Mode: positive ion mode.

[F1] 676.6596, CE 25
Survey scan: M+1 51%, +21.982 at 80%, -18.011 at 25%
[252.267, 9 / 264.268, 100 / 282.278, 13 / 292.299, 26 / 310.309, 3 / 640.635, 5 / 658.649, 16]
ceramide; Cer 18:1;O2/26:1; C44H85NO3; [M+H]+. Elutes at 853 s.
Fragment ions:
658.649 C44H84NO2+ loss of H2O

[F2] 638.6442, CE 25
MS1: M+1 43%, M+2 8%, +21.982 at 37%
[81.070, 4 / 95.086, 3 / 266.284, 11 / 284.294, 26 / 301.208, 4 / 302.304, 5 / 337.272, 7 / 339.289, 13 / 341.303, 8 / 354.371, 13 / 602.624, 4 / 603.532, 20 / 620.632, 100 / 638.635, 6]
Likely formula C41H83NO3 ([M+H]+, ion C41H84NO3+). Class: Sphingolipids. (p = 0.95). Elutes at 855 s.
Fragment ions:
620.632 C41H82NO2+ loss of H2O
339.289 C21H39O3+
266.284 C18H36N+

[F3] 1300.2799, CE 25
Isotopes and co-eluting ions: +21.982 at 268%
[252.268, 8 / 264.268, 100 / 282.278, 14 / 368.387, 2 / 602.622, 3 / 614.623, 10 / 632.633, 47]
The ion is C84H167N2O6+. Class: Sphingolipids. (p = 0.96). Elutes at 860 s.
Fragment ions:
282.278 C18H36NO+
264.268 C18H34N+
252.268 C17H34N+

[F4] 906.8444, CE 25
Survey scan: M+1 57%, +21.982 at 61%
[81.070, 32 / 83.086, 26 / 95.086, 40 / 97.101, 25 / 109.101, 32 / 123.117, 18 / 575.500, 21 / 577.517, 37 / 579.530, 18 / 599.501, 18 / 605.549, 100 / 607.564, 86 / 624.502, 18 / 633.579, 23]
The ion is C57H112NO6+. Class: Glycerolipids. (p = 1.00). Elutes at 866 s.
Fragment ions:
605.549 C39H73O4+
123.117 C9H15+
109.101 C8H13+
97.101 C7H13+
95.086 C7H11+
83.086 C6H11+
81.070 C6H9+

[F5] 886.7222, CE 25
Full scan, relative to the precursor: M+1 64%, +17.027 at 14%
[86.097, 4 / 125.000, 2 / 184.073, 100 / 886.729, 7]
[M+H]+ of PC 43:1, C51H100NO8P. (p = 0.93). Elutes at 867 s.
Fragment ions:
886.729 C51H101NO8P+ precursor
184.073 C5H15NO4P+

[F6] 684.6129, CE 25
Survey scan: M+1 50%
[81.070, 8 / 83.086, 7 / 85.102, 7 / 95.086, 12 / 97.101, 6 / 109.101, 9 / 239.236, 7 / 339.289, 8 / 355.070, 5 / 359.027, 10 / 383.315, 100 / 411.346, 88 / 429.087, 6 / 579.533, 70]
Likely formula C41H78O6 ([M+NH4]+, ion C41H82NO6+). (p = 0.96). Elutes at 869 s.
Fragment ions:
579.533 C37H71O4+ loss of C4H11NO2
411.346 C25H47O4+
383.315 C23H43O4+
339.289 C21H39O3+
109.101 C8H13+
97.101 C7H13+
95.086 C7H11+
85.102 C6H13+
83.086 C6H11+
81.070 C6H9+

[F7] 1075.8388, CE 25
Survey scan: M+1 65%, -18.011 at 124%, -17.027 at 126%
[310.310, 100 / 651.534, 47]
The ion is C63H116N2O9P+. This ion alone may not settle the call. (p = 0.90). Elutes at 870 s.
Fragment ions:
310.310 C20H40NO+

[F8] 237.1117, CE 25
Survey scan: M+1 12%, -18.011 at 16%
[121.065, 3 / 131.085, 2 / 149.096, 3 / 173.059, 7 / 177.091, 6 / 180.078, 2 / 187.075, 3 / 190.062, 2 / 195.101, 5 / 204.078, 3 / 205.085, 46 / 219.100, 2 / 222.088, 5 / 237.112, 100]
The ion is C13H17O4+. Class: Benzopyrans. (p = 1.00). Elutes at 870 s.
Fragment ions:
237.112 C13H17O4+ precursor
205.085 C12H13O3+ loss of CH4O
187.075 C12H11O2+ loss of CH6O2
177.091 C11H13O2+ loss of C2H4O2
173.059 C11H9O2+ loss of C2H8O2
149.096 C10H13O+ loss of C3H4O3
131.085 C10H11+ loss of C3H6O4
121.065 C8H9O+ loss of C5H8O3

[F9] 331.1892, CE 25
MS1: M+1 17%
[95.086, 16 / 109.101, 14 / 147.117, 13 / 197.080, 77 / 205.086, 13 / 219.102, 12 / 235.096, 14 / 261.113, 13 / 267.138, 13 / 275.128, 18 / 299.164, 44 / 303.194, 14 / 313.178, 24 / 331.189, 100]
The ion is C20H27O4+. (p = 0.99). Elutes at 871 s.
Fragment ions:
331.189 C20H27O4+ precursor
299.164 C19H23O3+ loss of CH4O
275.128 C16H19O4+ loss of C4H8
267.138 C18H19O2+ loss of C2H8O2
261.113 C15H17O4+ loss of C5H10
235.096 C13H15O4+ loss of C7H12
219.102 C13H15O3+ loss of C7H12O
205.086 C12H13O3+ loss of C8H14O
197.080 C10H13O4+ loss of C10H14
147.117 C11H15+ loss of C9H12O4
109.101 C8H13+
95.086 C7H11+

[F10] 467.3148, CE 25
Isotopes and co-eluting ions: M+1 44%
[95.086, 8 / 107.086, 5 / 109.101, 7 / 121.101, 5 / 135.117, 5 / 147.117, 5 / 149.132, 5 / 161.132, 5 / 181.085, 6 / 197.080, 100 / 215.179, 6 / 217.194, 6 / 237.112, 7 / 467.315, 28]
Best ion formula, uncertain: C30H43O4+. (p = 0.74). Elutes at 873 s.
Fragment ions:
467.315 C30H43O4+ precursor
237.112 C13H17O4+
215.179 C16H23+
197.080 C10H13O4+
181.085 C10H13O3+
161.132 C12H17+
149.132 C11H17+
147.117 C11H15+
135.117 C10H15+
121.101 C9H13+
109.101 C8H13+
107.086 C8H11+
95.086 C7H11+

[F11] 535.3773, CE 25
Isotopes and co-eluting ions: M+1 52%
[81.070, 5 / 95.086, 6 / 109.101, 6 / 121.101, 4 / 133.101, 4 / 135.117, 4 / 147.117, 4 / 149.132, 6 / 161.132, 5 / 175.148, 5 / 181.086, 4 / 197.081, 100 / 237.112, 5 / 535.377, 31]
Best ion formula, uncertain: C35H51O4+. (p = 0.69). Elutes at 873 s.
Fragment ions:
535.377 C35H51O4+ precursor
237.112 C13H17O4+
197.081 C10H13O4+
181.086 C10H13O3+
175.148 C13H19+
161.132 C12H17+
149.132 C11H17+
147.117 C11H15+
135.117 C10H15+
133.101 C10H13+
121.101 C9H13+
109.101 C8H13+
95.086 C7H11+
81.070 C6H9+

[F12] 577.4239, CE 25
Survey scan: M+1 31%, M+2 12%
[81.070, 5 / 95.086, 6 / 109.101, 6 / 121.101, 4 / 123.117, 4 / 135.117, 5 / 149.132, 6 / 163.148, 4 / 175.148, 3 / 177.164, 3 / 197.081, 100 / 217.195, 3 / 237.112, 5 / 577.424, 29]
The ion is C38H57O4+. Class: Prenol lipids. (p = 0.96). Elutes at 873 s.
Fragment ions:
577.424 C38H57O4+ precursor
237.112 C13H17O4+
197.081 C10H13O4+
149.132 C11H17+
135.117 C10H15+
123.117 C9H15+
121.101 C9H13+
109.101 C8H13+
95.086 C7H11+
81.070 C6H9+

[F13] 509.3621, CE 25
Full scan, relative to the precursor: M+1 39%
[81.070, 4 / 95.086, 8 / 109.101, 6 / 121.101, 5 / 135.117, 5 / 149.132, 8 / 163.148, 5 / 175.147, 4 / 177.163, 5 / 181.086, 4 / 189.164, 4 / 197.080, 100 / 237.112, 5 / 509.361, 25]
Best ion formula, uncertain: C33H49O4+. (p = 0.59). Elutes at 873 s.
Fragment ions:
509.361 C33H49O4+ precursor
237.112 C13H17O4+
197.080 C10H13O4+
177.163 C13H21+
163.148 C12H19+
149.132 C11H17+
135.117 C10H15+
121.101 C9H13+
109.101 C8H13+
95.086 C7H11+

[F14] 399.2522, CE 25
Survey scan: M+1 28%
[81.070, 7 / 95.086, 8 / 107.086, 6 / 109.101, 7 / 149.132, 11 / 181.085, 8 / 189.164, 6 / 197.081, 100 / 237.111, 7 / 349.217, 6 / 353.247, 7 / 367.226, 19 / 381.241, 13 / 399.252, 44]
The ion is C25H35O4+. (p = 0.98). Elutes at 873 s.
Fragment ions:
399.252 C25H35O4+ precursor
381.241 C25H33O3+ loss of H2O
353.247 C24H33O2+ loss of CH2O2
349.217 C24H29O2+ loss of CH6O2
197.081 C10H13O4+
189.164 C14H21+
181.085 C10H13O3+
149.132 C11H17+
109.101 C8H13+
107.086 C8H11+
95.086 C7H11+
81.070 C6H9+

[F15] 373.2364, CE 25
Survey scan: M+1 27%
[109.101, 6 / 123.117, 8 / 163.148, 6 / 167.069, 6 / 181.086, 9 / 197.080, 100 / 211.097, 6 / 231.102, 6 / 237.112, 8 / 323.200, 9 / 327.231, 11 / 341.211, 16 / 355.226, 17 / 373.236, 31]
The ion is C23H33O4+. (p = 0.98). Elutes at 874 s.
Fragment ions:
373.236 C23H33O4+ precursor
341.211 C22H29O3+ loss of CH4O
323.200 C22H27O2+ loss of CH6O2
237.112 C13H17O4+ loss of C10H16
231.102 C14H15O3+ loss of C9H18O
211.097 C11H15O4+ loss of C12H18
197.080 C10H13O4+ loss of C13H20
181.086 C10H13O3+ loss of C13H20O
163.148 C12H19+
123.117 C9H15+
109.101 C8H13+

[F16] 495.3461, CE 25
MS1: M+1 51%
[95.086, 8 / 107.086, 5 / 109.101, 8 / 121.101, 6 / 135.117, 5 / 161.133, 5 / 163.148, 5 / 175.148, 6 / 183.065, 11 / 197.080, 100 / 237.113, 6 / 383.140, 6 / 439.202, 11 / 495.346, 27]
Formula only (level 4): ion C32H47O4+; adduct uncertain. Elutes at 875 s.
Fragment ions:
495.346 C32H47O4+ precursor
237.113 C13H17O4+
197.080 C10H13O4+
183.065 C9H11O4+
175.148 C13H19+
163.148 C12H19+
161.133 C12H17+
135.117 C10H15+
121.101 C9H13+
109.101 C8H13+
107.086 C8H11+
95.086 C7H11+

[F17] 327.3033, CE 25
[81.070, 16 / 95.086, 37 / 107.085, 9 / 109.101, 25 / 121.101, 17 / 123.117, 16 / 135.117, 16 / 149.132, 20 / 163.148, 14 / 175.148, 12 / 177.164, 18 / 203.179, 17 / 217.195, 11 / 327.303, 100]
The ion is C24H39+. (p = 0.92). Elutes at 875 s.
Fragment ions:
327.303 C24H39+ precursor
217.195 C16H25+ loss of C8H14
203.179 C15H23+ loss of C9H16
177.164 C13H21+ loss of C11H18
175.148 C13H19+ loss of C11H20
163.148 C12H19+ loss of C12H20
149.132 C11H17+ loss of C13H22
135.117 C10H15+ loss of C14H24
123.117 C9H15+
121.101 C9H13+
109.101 C8H13+
107.085 C8H11+
95.086 C7H11+
81.070 C6H9+

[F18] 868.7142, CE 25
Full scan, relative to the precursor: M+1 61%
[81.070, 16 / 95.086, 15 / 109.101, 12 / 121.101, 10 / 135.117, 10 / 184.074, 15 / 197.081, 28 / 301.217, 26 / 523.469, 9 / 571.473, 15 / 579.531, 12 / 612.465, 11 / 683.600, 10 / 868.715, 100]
The ion is best explained as C51H99NO7P+. Elutes at 879 s.
Fragment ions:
868.715 C51H99NO7P+ precursor
301.217 C20H29O2+
197.081 C10H13O4+
184.074 C5H15NO4P+
135.117 C10H15+
121.101 C9H13+
109.101 C8H13+
95.086 C7H11+
81.070 C6H9+

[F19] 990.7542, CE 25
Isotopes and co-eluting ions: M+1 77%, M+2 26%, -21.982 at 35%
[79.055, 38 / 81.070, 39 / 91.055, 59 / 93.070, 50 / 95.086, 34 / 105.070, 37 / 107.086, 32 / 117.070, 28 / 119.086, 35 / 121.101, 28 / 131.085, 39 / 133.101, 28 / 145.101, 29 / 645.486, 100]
The ion is C65H100NO6+. Class: Glycerolipids. (p = 0.99). Elutes at 880 s.
Fragment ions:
645.486 C43H65O4+
145.101 C11H13+
133.101 C10H13+
131.085 C10H11+
121.101 C9H13+
119.086 C9H11+
117.070 C9H9+
107.086 C8H11+
105.070 C8H9+
95.086 C7H11+
93.070 C7H9+
91.055 C7H7+
81.070 C6H9+
79.055 C6H7+

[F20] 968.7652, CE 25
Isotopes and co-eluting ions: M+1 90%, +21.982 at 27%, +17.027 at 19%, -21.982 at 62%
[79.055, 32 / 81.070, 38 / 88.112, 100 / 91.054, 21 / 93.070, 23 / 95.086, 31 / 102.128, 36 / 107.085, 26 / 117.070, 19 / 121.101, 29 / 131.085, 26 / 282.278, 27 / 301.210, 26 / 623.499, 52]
The ion is C63H102NO6+. Class: Glycerolipids. (p = 0.98). Elutes at 887 s.
Fragment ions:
131.085 C10H11+
121.101 C9H13+
117.070 C9H9+
107.085 C8H11+
95.086 C7H11+
93.070 C7H9+
91.054 C7H7+
81.070 C6H9+
79.055 C6H7+

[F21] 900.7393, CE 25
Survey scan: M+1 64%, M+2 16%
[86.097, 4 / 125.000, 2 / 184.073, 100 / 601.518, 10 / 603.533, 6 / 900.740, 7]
Lipid: PC 44:1 (C52H102NO8P, [M+H]+). Elutes at 892 s.
Fragment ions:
900.740 C52H103NO8P+ precursor
603.533 C39H71O4+
184.073 C5H15NO4P+

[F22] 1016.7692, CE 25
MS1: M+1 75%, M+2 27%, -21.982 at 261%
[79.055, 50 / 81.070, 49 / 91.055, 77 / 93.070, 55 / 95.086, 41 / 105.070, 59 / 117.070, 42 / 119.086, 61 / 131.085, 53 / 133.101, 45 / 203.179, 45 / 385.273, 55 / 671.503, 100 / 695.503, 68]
Likely formula C67H98O6 ([M+NH4]+, ion C67H102NO6+). Class: Glycerolipids. (p = 0.98). Elutes at 894 s.
Fragment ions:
695.503 C47H67O4+
671.503 C45H67O4+
385.273 C25H37O3+
203.179 C15H23+
133.101 C10H13+
131.085 C10H11+
119.086 C9H11+
117.070 C9H9+
105.070 C8H9+
95.086 C7H11+
93.070 C7H9+
91.055 C7H7+
81.070 C6H9+
79.055 C6H7+

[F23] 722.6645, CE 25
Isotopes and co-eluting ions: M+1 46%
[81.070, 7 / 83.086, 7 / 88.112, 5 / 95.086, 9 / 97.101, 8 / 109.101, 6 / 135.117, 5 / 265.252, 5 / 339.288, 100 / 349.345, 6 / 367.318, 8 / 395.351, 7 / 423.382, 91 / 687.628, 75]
Level 3: DG 18:1_24:1 | C45H84O5 | [M+NH4]+. Elutes at 894 s.
Fragment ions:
687.628 C45H83O4+ loss of H2O + NH3
423.382 C27H51O3+
395.351 C25H47O3+
135.117 C10H15+
109.101 C8H13+
97.101 C7H13+
95.086 C7H11+
88.112 C5H14N+
83.086 C6H11+
81.070 C6H9+

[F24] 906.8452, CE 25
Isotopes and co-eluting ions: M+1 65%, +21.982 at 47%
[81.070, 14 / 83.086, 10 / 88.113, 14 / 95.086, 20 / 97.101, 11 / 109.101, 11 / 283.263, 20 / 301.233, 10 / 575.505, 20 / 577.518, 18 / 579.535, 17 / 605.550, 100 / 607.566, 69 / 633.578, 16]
The ion is C57H112NO6+. Class: Glycerolipids. (p = 1.00). Elutes at 896 s.
Fragment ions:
607.566 C39H75O4+
605.550 C39H73O4+
579.535 C37H71O4+
577.518 C37H69O4+
283.263 C18H35O2+
109.101 C8H13+
97.101 C7H13+
95.086 C7H11+
83.086 C6H11+
81.070 C6H9+

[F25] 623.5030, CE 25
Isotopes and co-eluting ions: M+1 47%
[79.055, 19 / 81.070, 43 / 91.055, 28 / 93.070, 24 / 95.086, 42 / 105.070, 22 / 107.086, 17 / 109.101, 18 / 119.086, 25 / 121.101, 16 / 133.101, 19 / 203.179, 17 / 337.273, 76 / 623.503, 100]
The ion is C41H67O4+. (p = 0.93). Elutes at 897 s.
Fragment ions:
623.503 C41H67O4+ precursor
337.273 C21H37O3+
203.179 C15H23+
133.101 C10H13+
121.101 C9H13+
119.086 C9H11+
109.101 C8H13+
107.086 C8H11+
105.070 C8H9+
95.086 C7H11+
93.070 C7H9+
91.055 C7H7+
81.070 C6H9+
79.055 C6H7+

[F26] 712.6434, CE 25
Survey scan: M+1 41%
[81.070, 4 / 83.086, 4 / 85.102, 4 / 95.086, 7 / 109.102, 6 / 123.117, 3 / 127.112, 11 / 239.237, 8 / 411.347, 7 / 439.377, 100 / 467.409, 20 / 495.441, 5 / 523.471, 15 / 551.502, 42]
Lipid: TG 40:0 (C43H82O6, [M+NH4]+). Only the total of carbons and double bonds is known. Elutes at 904 s.
Fragment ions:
551.502 C35H67O4+ loss of C8H19NO2
523.471 C33H63O4+ loss of C10H23NO2
495.441 C31H59O4+
467.409 C29H55O4+
439.377 C27H51O4+
411.347 C25H47O4+
239.237 C16H31O+
127.112 C8H15O+
109.102 C8H13+
95.086 C7H11+

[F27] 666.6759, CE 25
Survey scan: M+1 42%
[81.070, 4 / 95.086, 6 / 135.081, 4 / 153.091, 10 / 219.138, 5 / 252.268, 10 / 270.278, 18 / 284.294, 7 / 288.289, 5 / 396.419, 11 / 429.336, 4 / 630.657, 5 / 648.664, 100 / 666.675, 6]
Likely formula C43H87NO3 ([M+H]+, ion C43H88NO3+). Class: Sphingolipids. (p = 0.92). Elutes at 905 s.
Fragment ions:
666.675 C43H88NO3+ precursor
648.664 C43H86NO2+ loss of H2O
630.657 C43H84NO+ loss of 2 H2O
396.419 C26H54NO+
153.091 C9H13O2+
135.081 C9H11O+
95.086 C7H11+
81.070 C6H9+

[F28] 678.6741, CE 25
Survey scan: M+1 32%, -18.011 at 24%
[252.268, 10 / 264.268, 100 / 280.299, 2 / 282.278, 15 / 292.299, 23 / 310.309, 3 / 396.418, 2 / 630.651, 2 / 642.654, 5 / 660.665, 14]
Level 3: Cer 18:1;O2/26:0 | C44H87NO3 | [M+H]+. Double-bond positions are not determined. Elutes at 909 s.
Fragment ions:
660.665 C44H86NO2+ loss of H2O
642.654 C44H84NO+ loss of 2 H2O
292.299 C20H38N+
282.278 C18H36NO+

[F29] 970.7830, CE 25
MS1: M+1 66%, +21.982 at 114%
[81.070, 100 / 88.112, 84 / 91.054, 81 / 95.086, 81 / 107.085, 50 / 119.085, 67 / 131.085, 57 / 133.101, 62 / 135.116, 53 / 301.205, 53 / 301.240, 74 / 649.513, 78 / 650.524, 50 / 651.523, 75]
The ion is C63H104NO6+. Class: Glycerolipids. (p = 0.95). Elutes at 911 s.
Fragment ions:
651.523 C42H69NO4+•
301.240 C20H31NO+•
301.205 C19H27NO2+•
135.116 C10H15+
133.101 C10H13+
131.085 C10H11+
119.085 C9H11+
107.085 C8H11+
95.086 C7H11+
91.054 C7H7+
81.070 C6H9+

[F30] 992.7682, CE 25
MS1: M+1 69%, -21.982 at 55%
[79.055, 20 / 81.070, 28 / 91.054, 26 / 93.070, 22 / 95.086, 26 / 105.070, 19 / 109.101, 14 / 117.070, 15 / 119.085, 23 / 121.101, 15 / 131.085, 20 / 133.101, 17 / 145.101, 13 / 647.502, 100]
triacylglycerol; TG 62:14; C65H98O6; [M+NH4]+. Elutes at 912 s.
Fragment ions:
647.502 C43H67O4+
145.101 C11H13+
133.101 C10H13+
131.085 C10H11+
121.101 C9H13+
119.085 C9H11+
117.070 C9H9+
109.101 C8H13+
105.070 C8H9+
95.086 C7H11+
93.070 C7H9+
91.054 C7H7+
81.070 C6H9+
79.055 C6H7+

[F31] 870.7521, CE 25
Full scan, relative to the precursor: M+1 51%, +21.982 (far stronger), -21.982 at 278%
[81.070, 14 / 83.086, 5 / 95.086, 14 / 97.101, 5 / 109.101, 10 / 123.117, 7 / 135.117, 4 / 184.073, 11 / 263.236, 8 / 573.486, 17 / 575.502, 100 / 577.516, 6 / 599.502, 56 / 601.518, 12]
Level 3: TG 52:5 | C55H96O6 | [M+NH4]+. Sum composition; the individual chains are not resolved. Elutes at 915 s.
Fragment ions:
601.518 C39H69O4+
599.502 C39H67O4+
575.502 C37H67O4+
573.486 C37H65O4+
135.117 C10H15+
123.117 C9H15+
109.101 C8H13+
97.101 C7H13+
95.086 C7H11+
83.086 C6H11+
81.070 C6H9+

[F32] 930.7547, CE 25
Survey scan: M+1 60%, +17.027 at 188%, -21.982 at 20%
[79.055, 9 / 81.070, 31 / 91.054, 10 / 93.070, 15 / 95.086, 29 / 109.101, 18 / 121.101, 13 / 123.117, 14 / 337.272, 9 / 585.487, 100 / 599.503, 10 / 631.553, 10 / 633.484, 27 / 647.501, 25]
The ion is C60H100NO6+. Class: Glycerolipids. (p = 0.95). Elutes at 917 s.
Fragment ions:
631.553 C40H73NO4+•
599.503 C39H67O4+
585.487 C38H65O4+
123.117 C9H15+
121.101 C9H13+
109.101 C8H13+
95.086 C7H11+
93.070 C7H9+
91.054 C7H7+
81.070 C6H9+
79.055 C6H7+

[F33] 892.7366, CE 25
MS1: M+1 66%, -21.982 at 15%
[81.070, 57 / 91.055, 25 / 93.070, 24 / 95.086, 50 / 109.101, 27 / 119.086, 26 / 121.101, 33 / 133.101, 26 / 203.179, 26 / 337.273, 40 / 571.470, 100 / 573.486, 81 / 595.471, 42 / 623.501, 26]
The ion is C55H99NNaO6+. This ion alone may not settle the call. (p = 0.95). Elutes at 917 s.
Fragment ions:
623.501 C39H68NaO4+
571.470 C35H64NaO4+
337.273 C19H38NaO3+
203.179 C15H23+
133.101 C10H13+
121.101 C9H13+
119.086 C9H11+
109.101 C8H13+
95.086 C7H11+
93.070 C7H9+
91.055 C7H7+
81.070 C6H9+

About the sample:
Source: Mus musculus
Mass spectrometer: Thermo Q Exactive Plus Orbitrap
This injection: genotype: wild type; time: 3 h NAC; method: positive mode, reversed phase C18; material: liver; treatment: 24 h fasting then N-acetylcysteine; chromatography: Reversed phase; ACQUITY UPLC CSH C18 (100 x 2.1mm,1.7um)
Data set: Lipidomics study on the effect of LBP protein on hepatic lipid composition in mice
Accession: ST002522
